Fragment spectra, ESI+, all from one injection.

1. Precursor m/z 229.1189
69.070 : 85 <C5H9+>
70.029 : 63 <C3H4NO+>
70.066 : 195 <C4H8N+>
86.097 : 680 <C5H12N+>
87.055 : 48 <C3H7N2O+>
99.055 : 65 <C4H7N2O+>
105.034 : 85 <C7H5O+>
112.112 : 65 <C7H14N+>
113.107 : 44 <C6H13N2+>
115.050 : 474 <C4H7N2O2+>
116.071 : 1000 <C5H10NO2+>
138.091 : 170 <C8H12NO+ (loss of C2H5NO3)>
141.102 : 41 <C7H13N2O+ (loss of C3H4O3)>
155.118 : 796 <C8H15N2O+ (loss of C2H2O3)>
183.113 : 795 <C9H15N2O2+ (loss of CH2O2)>
184.134 : 105
212.037 : 44
Result: C10H17N2O4+; most likely C10H16N2O4 as [M+H]+. No structure assigned. Elutes at 1.2 min.

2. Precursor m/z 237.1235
82.065 : 51 <C5H8N+>
84.081 : 141 <C5H10N+>
94.065 : 97 <C6H8N+>
128.107 : 93 <C7H14NO+>
148.112 : 961 <C10H14N+ (loss of C2H3NO3)>
150.008 : 79
158.097 : 198 <C11H12N+ (loss of CH5NO3)>
163.123 : 45 <C10H15N2+ (loss of C2H2O3)>
175.123 : 1000 <C11H15N2+ (loss of CH2O3)>
176.107 : 78 <C11H14NO+ (loss of CH3NO2)>
176.126 : 41
219.113 : 55 <C12H15N2O2+ (loss of H2O)>
237.124 : 52 <C12H17N2O3+ precursor>
Result: The ion is C12H17N2O3+. Elutes at 1.2 min.
Chance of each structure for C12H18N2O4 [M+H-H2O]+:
pyrraline, NC(CCCCn1c(C=O)ccc1CO)C(=O)O: 0.25
not listed: 0.75

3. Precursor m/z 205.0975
118.065 : 77 <C8H8N+ (loss of C3H5NO2)>
132.081 : 48 <C9H10N+ (loss of C2H3NO2)>
144.081 : 123 <C10H10N+ (loss of CH3NO2)>
146.060 : 764 <C9H8NO+ (loss of C2H5NO)>
159.092 : 83 <C10H11N2+ (loss of CH2O2)>
170.060 : 41 <C11H8NO+ (loss of H2O + NH3)>
188.071 : 1000 <C11H10NO2+ (loss of NH3)>
Result: C11H12N2O2, seen as [M+H]+. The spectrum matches Tryptophan, NC(Cc1c[nH]c2ccccc12)C(=O)O (MSI level 2). Could also be O=C(O)CNCc1c[nH]c2ccccc12. Elutes at 1.1 min.

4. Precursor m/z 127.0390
56.965 : 44
57.034 : 11 <C3H5O+ (loss of C3H2O2)>
57.070 : 17
67.018 : 12 <C4H3O+ (loss of C2H4O2)>
67.055 : 23
68.997 : 12 <C3HO2+ (loss of C3H6O)>
71.050 : 70 <C4H7O+ (loss of C2O2)>
79.018 : 16 <C5H3O+ (loss of CH4O2)>
79.054 : 14
81.034 : 104 <C5H5O+ (loss of CH2O2)>
81.070 : 96
84.960 : 168
85.029 : 18 <C4H5O2+ (loss of C2H2O)>
85.065 : 56
87.008 : 15 <C3H3O3+ (loss of C3H4)>
99.044 : 244 <C5H7O2+ (loss of CO)>
102.970 : 40
109.028 : 46 <C6H5O2+ (loss of H2O)>
109.065 : 19
120.981 : 15
127.039 : 1000 <C6H7O3+ precursor>
Result: The ion is C6H7O3+. Elutes at 1.1 min.

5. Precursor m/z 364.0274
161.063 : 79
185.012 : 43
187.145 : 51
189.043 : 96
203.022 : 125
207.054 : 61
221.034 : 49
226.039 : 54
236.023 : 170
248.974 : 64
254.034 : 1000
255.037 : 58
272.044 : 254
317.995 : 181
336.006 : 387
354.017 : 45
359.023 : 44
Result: Unknown. Elutes at 0.9 min.

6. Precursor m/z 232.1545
57.070 : 86 <C4H9+>
60.081 : 113 <C3H10N+>
72.081 : 113 <C4H10N+>
83.061 : 68
84.045 : 167 <C4H6NO+>
84.081 : 52 <C5H10N+>
85.029 : 1000 <C4H5O2+>
85.065 : 63 <C5H9O+>
86.097 : 126 <C5H12N+>
102.091 : 62 <C5H12NO+>
110.060 : 202 <C6H8NO+>
121.029 : 68 <C7H5O2+>
129.066 : 166
130.050 : 600 <C5H8NO3+>
131.053 : 64
147.077 : 208
152.071 : 494 <C8H10NO2+ (loss of C3H12O2)>
154.086 : 63 <C8H12NO2+ (loss of C3H10O2)>
155.070 : 62 <C8H11O3+ (loss of C3H11NO)>
173.081 : 177 <C8H13O4+ (loss of C3H9N)>
196.133 : 55 <C11H18NO2+ (loss of 2 H2O)>
232.155 : 352 <C11H22NO4+ precursor>
Result: CAR 4:0, C11H21NO4, [M+H]+; acylcarnitine by its class-specific fragments. Elutes at 0.9 min.

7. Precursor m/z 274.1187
85.029 : 53
91.054 : 93 <C7H7+ benzyl/tropylium>
110.071 : 1000 <C5H8N3+ histidine immonium>
113.060 : 44
156.077 : 540 <C6H10N3O2+ from *NC(Cc1cnc[nH]1)C(=O)O>
228.113 : 210 <C13H14N3O+ (loss of CH2O2)>
274.119 : 225 <C14H16N3O3+ precursor>
Result: Level 2: C14H15N3O3 | [M+H]+ | O=C(Cc1ccccc1)NC(Cc1cnc[nH]1)C(=O)O. Elutes at 0.9 min.

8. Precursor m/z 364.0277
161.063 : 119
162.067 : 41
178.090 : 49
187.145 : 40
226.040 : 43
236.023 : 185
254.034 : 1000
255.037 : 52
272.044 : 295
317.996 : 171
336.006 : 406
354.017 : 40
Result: Unassigned. Elutes at 0.7 min.

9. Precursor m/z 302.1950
57.034 : 41 <C3H5O+>
60.081 : 153 <C3H10N+>
81.070 : 133 <C6H9+>
84.045 : 46 <C4H6NO+>
85.029 : 1000 <C4H5O2+>
95.086 : 204 <C7H11+>
103.039 : 91 <C4H7O3+>
113.060 : 51 <C6H9O2+>
123.081 : 207 <C8H11O+>
126.055 : 163 <C6H8NO2+>
127.039 : 57 <C6H7O3+>
130.050 : 65 <C5H8NO3+>
137.060 : 44 <C8H9O2+>
141.091 : 98 <C8H13O2+>
144.102 : 43 <C7H14NO2+>
189.044 : 76
207.054 : 42
225.113 : 71 <C12H17O4+ (loss of C3H11NO)>
302.195 : 717 <C15H28NO5+ precursor>
Result: Fragments are those of a acylcarnitine. Mass fits CAR 8:1;O, C15H27NO5, as [M+H]+. Elutes at 0.8 min.

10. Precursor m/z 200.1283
56.050 : 290 <C3H6N+>
79.055 : 285 <C6H7+>
81.070 : 311 <C6H9+>
84.045 : 432 <C4H6NO+>
91.054 : 310 <C7H7+>
93.070 : 487 <C7H9+>
95.086 : 368 <C7H11+>
107.086 : 236 <C8H11+ (loss of C2H7NO3)>
119.086 : 490 <C9H11+ (loss of CH7NO3)>
120.081 : 304 <C8H10N+ (loss of C2H8O3)>
135.081 : 422 <C9H11O+ (loss of CH7NO2)>
136.112 : 229 <C9H14N+ (loss of CH2O2 + H2O)>
137.096 : 540 <C9H13O+ (loss of CH5NO2)>
141.012 : 256
152.107 : 238 <C9H14NO+ (loss of CH4O2)>
153.091 : 326 <C9H13O2+ (loss of CH5NO)>
154.086 : 429 <C8H12NO2+ (loss of C2H6O)>
164.107 : 510 <C10H14NO+ (loss of 2 H2O)>
165.091 : 333 <C10H13O2+ (loss of H2O + NH3)>
170.118 : 531 <C9H16NO2+ (loss of CH2O)>
182.118 : 828 <C10H16NO2+ (loss of H2O)>
200.128 : 1000 <C10H18NO3+ precursor>
Result: The ion is C10H18NO3+. Elutes at 0.8 min.

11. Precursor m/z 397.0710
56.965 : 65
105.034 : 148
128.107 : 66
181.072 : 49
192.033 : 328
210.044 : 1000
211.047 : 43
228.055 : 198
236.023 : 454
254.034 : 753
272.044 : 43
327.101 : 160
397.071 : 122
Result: Not annotated. Elutes at 1.1 min.

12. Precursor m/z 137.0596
56.965 : 381
67.055 : 270 <C5H7+ (loss of C3H2O2)>
79.018 : 100 <C5H3O+ (loss of C3H6O)>
79.055 : 152 <C6H7+ (loss of C2H2O2)>
80.050 : 343
81.070 : 459 <C6H9+ (loss of C2O2)>
91.054 : 1000 <C7H7+ (loss of CH2O2)>
92.058 : 130
93.070 : 183 <C7H9+ (loss of CO2)>
95.049 : 131 <C6H7O+ (loss of C2H2O)>
95.086 : 159
108.045 : 371
109.065 : 436 <C7H9O+ (loss of CO)>
109.101 : 138
110.060 : 150
112.028 : 91
118.065 : 138
119.049 : 129 <C8H7O+ (loss of H2O)>
120.045 : 275
122.036 : 99
128.951 : 113
137.060 : 781 <C8H9O2+ precursor>
Result: The ion is C8H9O2+. Possibly formed in the source. Elutes at 0.7 min.

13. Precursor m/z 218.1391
56.050 : 217 <C3H6N+>
56.965 : 188
84.045 : 369 <C4H6NO+>
93.070 : 209 <C7H9+>
100.076 : 466 <C5H10NO+>
119.086 : 327 <C9H11+ (loss of CH9NO4)>
121.029 : 177
124.112 : 192 <C8H14N+ (loss of C2H6O4)>
130.050 : 204 <C5H8NO3+ (loss of C5H12O)>
136.112 : 177 <C9H14N+ (loss of CH6O4)>
147.081 : 174 <C10H11O+ (loss of H9NO3)>
152.107 : 243 <C9H14NO+ (loss of CH6O3)>
154.123 : 174 <C9H16NO+ (loss of CH2O2 + H2O)>
158.097 : 316
162.055 : 197
164.107 : 467 <C10H14NO+ (loss of 3 H2O)>
165.091 : 188 <C10H13O2+ (loss of 2 H2O + NH3)>
170.118 : 1000 <C9H16NO2+ (loss of CH4O2)>
172.954 : 261
175.123 : 557
182.118 : 795 <C10H16NO2+ (loss of 2 H2O)>
200.128 : 851 <C10H18NO3+ (loss of H2O)>
Result: The ion is C10H20NO4+. Elutes at 0.7 min.

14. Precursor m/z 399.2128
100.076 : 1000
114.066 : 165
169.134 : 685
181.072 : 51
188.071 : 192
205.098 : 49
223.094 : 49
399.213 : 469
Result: No confident match or formula. Elutes at 1.0 min.

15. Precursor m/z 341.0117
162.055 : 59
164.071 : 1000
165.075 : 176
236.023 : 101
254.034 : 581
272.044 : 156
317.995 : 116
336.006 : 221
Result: No confident match or formula. Elutes at 0.8 min.

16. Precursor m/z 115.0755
56.965 : 61
69.070 : 1000 <C5H9+ (loss of CH2O2)>
73.065 : 151 <C4H9O+ (loss of C2H2O)>
97.065 : 62 <C6H9O+ (loss of H2O)>
115.076 : 60 <C6H11O2+ precursor>
Result: C6H11O2+; most likely C6H10O2 as [M+H]+. No structure assigned. Likely class: Lactones. Elutes at 0.9 min.
Chance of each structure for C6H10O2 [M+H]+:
Caprolactone, O=C1CCCCCO1: 0.27
5-Hexanolide, CC1CCCC(=O)O1: 0.05
Gamma-Caprolactone, CCC1CCC(=O)O1: 0.04
not listed: 0.64

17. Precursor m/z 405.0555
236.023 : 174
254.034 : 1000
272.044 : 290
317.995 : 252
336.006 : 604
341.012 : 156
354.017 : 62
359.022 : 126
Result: No confident match or formula. Elutes at 0.8 min.

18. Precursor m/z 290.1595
60.081 : 274 <C3H10N+>
85.029 : 1000 <C4H5O2+>
101.060 : 326 <C5H9O2+>
103.039 : 40 <C4H7O3+>
105.034 : 271 <C7H5O+>
122.027 : 179
127.039 : 296 <C6H7O3+>
129.055 : 266 <C6H9O3+>
144.102 : 67 <C7H14NO2+>
151.076 : 69 <C9H11O2+>
164.038 : 85
185.081 : 78 <C9H13O4+>
210.044 : 47
213.076 : 57 <C10H13O5+ (loss of C3H11NO)>
215.059 : 52
231.087 : 442 <C10H15O6+ (loss of C3H9N)>
233.071 : 42
254.033 : 47
290.160 : 932 <C13H24NO6+ precursor>
Result: Lipid: CAR 6:1;O2 (C13H23NO6, [M+H]+). Elutes at 1.2 min.

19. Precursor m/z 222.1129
81.070 : 47 <C6H9+>
91.054 : 47 <C7H7+>
93.070 : 58 <C7H9+>
95.086 : 55 <C7H11+>
119.073 : 52
120.081 : 441 <C8H10N+>
121.029 : 77 <C7H5O2+>
123.081 : 62 <C8H11O+ (loss of C4H5NO2)>
130.065 : 96 <C9H8N+ (loss of C3H8O3)>
131.049 : 49 <C9H7O+ (loss of C3H9NO2)>
132.044 : 44 <C8H6NO+ (loss of C4H10O2)>
151.039 : 61 <C8H7O3+ (loss of C4H9N)>
158.060 : 143 <C10H8NO+ (loss of C2H8O2)>
158.097 : 196 <C11H12N+ (loss of CH2O2 + H2O)>
162.055 : 46 <C9H8NO2+ (loss of C3H8O)>
175.087 : 418
176.107 : 1000 <C11H14NO+ (loss of CH2O2)>
177.110 : 54
181.072 : 129
222.112 : 148 <C12H16NO3+ precursor>
Result: C12H16NO3+; most likely C12H15NO3 as [M+H]+. No structure assigned. Elutes at 0.8 min.

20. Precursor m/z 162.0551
55.055 : 46
56.965 : 10
61.011 : 26
72.081 : 15
83.049 : 17
84.960 : 35
101.060 : 33
105.034 : 48 <C7H5O+ (loss of C2H3NO)>
106.065 : 26 <C7H8N+ (loss of C2O2)>
107.049 : 10 <C7H7O+ (loss of C2HNO)>
116.050 : 30 <C8H6N+ (loss of CH2O2)>
134.060 : 105 <C8H8NO+ (loss of CO)>
144.045 : 228 <C9H6NO+ (loss of H2O)>
145.048 : 13
162.055 : 1000 <C9H8NO2+ precursor>
Result: The ion is C9H8NO2+. Elutes at 0.8 min.

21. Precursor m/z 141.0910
55.055 : 83 <C4H7+ (loss of C4H6O2)>
56.965 : 422
67.055 : 277 <C5H7+ (loss of C3H6O2)>
71.050 : 665 <C4H7O+ (loss of C4H6O)>
72.081 : 710
79.054 : 79 <C6H7+ (loss of C2H6O2)>
81.070 : 541 <C6H9+ (loss of C2H4O2)>
83.049 : 130 <C5H7O+ (loss of C3H6O)>
95.049 : 144 <C6H7O+ (loss of C2H6O)>
95.060 : 84
95.086 : 1000 <C7H11+ (loss of CH2O2)>
97.065 : 175 <C6H9O+ (loss of C2H4O)>
99.081 : 129 <C6H11O+ (loss of C2H2O)>
100.076 : 92
109.029 : 170
113.096 : 85 <C7H13O+ (loss of CO)>
113.964 : 178
114.092 : 175
115.023 : 111
123.081 : 124 <C8H11O+ (loss of H2O)>
131.974 : 94
141.091 : 101 <C8H13O2+ precursor>
Result: The ion is C8H13O2+. Elutes at 1.1 min.

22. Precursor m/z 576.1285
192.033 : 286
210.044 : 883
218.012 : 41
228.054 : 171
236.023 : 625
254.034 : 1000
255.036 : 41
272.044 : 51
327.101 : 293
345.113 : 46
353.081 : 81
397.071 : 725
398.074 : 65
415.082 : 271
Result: Unassigned. Elutes at 1.2 min.

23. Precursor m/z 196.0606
95.060 : 138
112.087 : 82
120.045 : 477 <C7H6NO+ (loss of C2H4O3)>
121.028 : 1000 <C7H5O2+ (loss of C2H5NO2)>
Result: C9H10NO4+; most likely C9H9NO4 as [M+H]+. No structure assigned. Elutes at 0.8 min.
Chance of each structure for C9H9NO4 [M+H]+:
Salicyluric acid, O=C(O)CNC(=O)c1ccccc1O: 0.09
4-Hydroxyhippuric acid, O=C(O)CNC(=O)c1ccc(O)cc1: 0.05
m-Hydroxyhippuric acid, O=C(O)CNC(=O)c1cccc(O)c1: 0.04
not listed: 0.82

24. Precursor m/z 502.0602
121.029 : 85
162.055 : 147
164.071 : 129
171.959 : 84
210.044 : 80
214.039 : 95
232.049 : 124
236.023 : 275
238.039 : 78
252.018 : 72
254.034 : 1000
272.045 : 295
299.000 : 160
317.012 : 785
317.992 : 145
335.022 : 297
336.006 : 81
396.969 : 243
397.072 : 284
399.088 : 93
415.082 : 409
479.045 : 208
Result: No confident match or formula. Elutes at 0.8 min.

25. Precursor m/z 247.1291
70.029 : 335 <C3H4NO+>
74.024 : 173 <C2H4NO2+>
84.045 : 58 <C4H6NO+>
86.097 : 1000 <C5H12N+>
88.039 : 67 <C3H6NO2+>
91.054 : 103 <C7H7+>
129.066 : 77 <C5H9N2O2+>
132.102 : 405 <C6H14NO2+>
155.118 : 97 <C8H15N2O+ (loss of C2H4O4)>
183.113 : 42 <C9H15N2O2+ (loss of CH2O2 + H2O)>
201.123 : 707 <C9H17N2O3+ (loss of CH2O2)>
202.127 : 41
247.129 : 183 <C10H19N2O5+ precursor>
Result: C10H19N2O5+; most likely C10H18N2O5 as [M+H]+. No structure assigned. Elutes at 0.9 min.
Chance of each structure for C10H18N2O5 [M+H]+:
beta-Aspartylleucine, CC(C)CC(NC(=O)CC(N)C(=O)O)C(=O)O: 0.43
Asp-Ile, CCC(C)C(NC(=O)C(N)CC(=O)O)C(=O)O: 0.03
not listed: 0.54

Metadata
Organism or sample type: Homo sapiens
Mass spectrometer: Q Exactive
Material: urine
Method: C18 positive ESI, Q Exactive
Extract: methanol
Clinical group: healthy
Title: Amerindians UrbanizationGradient
MassIVE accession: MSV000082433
